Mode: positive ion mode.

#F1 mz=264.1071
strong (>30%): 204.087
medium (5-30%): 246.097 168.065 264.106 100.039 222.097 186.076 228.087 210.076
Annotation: Ion formula C10H18NO7+; adduct and structure open. Observed at 0.4 min.
Assigned peaks: 264.106 = C10H18NO7+ (precursor); 246.097 = C10H16NO6+ loss of H2O; 228.087 = C10H14NO5+ loss of 2 H2O; 222.097 = C8H16NO6+ loss of C2H2O; 210.076 = C10H12NO4+ loss of 3 H2O; 204.087 = C8H14NO5+ loss of C2H4O2; 186.076 = C8H12NO4+ loss of C2H6O3; 168.065 = C8H10NO3+ loss of C2H8O4; 100.039 = C4H6NO2+ loss of C6H12O5

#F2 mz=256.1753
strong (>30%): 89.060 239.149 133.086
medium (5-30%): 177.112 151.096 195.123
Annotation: C10H22O6, seen as [M+NH4]+; assigned to pentaethylene glycol, OCCOCCOCCOCCOCCO. Class: Organooxygen compounds. Observed at 0.7 min.
Assigned peaks: 239.149 = C10H23O6+ loss of NH3; 195.123 = C8H19O5+ (piece *OCCOCCOCCOCCO); 177.112 = C8H17O4+ (piece *CCOCCOCCOCCO); 151.096 = C6H15O4+ (piece *OCCOCCOCCO); 133.086 = C6H13O3+ (piece *CCOCCOCCO); 89.060 = C4H9O2+ (piece *CCOCCO)
Candidates for C10H22O6 [M+NH4]+, with the chance of each: pentaethylene glycol, OCCOCCOCCOCCOCCO 0.91; something else 0.09

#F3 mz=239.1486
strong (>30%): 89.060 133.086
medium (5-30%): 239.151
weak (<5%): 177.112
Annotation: Ion formula C10H23O6+; adduct and structure open. Class: Organooxygen compounds. Observed at 0.7 min.
Assigned peaks: 239.151 = C10H23O6+ (precursor); 177.112 = C8H17O4+ loss of C2H6O2; 133.086 = C6H13O3+ loss of C4H10O3; 89.060 = C4H9O2+ loss of C6H14O4

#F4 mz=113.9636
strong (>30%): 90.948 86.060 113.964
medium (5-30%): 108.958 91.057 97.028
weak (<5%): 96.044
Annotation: Unassigned. Observed at 0.7 min.

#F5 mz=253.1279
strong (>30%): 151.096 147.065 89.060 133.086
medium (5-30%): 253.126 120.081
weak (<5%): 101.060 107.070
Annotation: C10H21O7+; most likely C10H20O7 as [M+H]+. No structure assigned. Observed at 0.6 min.
Assigned peaks: 253.126 = C10H21O7+ (precursor); 151.096 = C6H15O4+ loss of C4H6O3; 147.065 = C6H11O4+ loss of C4H10O3; 133.086 = C6H13O3+ loss of C4H8O4; 107.070 = C4H11O3+ loss of C6H10O4; 101.060 = C5H9O2+ loss of C5H12O5; 89.060 = C4H9O2+ loss of C6H12O5

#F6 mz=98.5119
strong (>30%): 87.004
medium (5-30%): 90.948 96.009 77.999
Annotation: No annotation. Observed at 1.0 min.

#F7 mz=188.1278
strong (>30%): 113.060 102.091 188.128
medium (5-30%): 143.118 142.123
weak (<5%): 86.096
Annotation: Ion formula C9H18NO3+; adduct and structure open. Observed at 0.5 min.
Assigned peaks: 188.128 = C9H18NO3+ (precursor); 142.123 = C8H16NO+ loss of CH2O2; 113.060 = C6H9O2+ loss of C3H9NO; 102.091 = C5H12NO+ loss of C4H6O2; 86.096 = C5H12N+ loss of C4H6O3
Candidates for C9H17NO3 [M+H]+, with the chance of each: 2-(3-hydroxypropylamino)ethyl 2-methylprop-2-enoate, C=C(C)C(=O)OCCNCCCO 0.23; something else 0.77

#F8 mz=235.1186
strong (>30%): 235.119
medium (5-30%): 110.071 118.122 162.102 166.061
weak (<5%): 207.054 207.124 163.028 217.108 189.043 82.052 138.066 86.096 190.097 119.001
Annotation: C11H14N4O2, seen as [M+H]+; assigned to Cyclo(his-pro), O=C1C(Cc2cnc[nH]2)N=C(O)C2CCCN12. Class: Carboxylic acids and derivatives. Observed at 0.4 min.
Assigned peaks: 235.119 = C11H15N4O2+ (precursor); 217.108 = C11H13N4O+ loss of H2O; 207.124 = C10H15N4O+ loss of CO; 190.097 = C10H12N3O+ loss of CH3NO; 166.061 = C7H8N3O2+ loss of C4H7N; 162.102 = C9H12N3+ loss of C2H3NO2; 138.066 = C6H8N3O+ loss of C5H7NO; 110.071 = C5H8N3+ histidine immonium; 86.096 = C5H12N+ loss of C6H3N3O2
Candidates for C11H14N4O2 [M+H]+, with the chance of each: Cyclo(his-pro), O=C1C(Cc2cnc[nH]2)N=C(O)C2CCCN12 0.95; something else 0.05

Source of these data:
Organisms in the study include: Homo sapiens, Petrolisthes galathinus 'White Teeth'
Instrument: Q Exactive
Method: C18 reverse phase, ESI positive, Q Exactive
Extract: methanol-water (1:1)
Data set: phase2 1000 teeth
MassIVE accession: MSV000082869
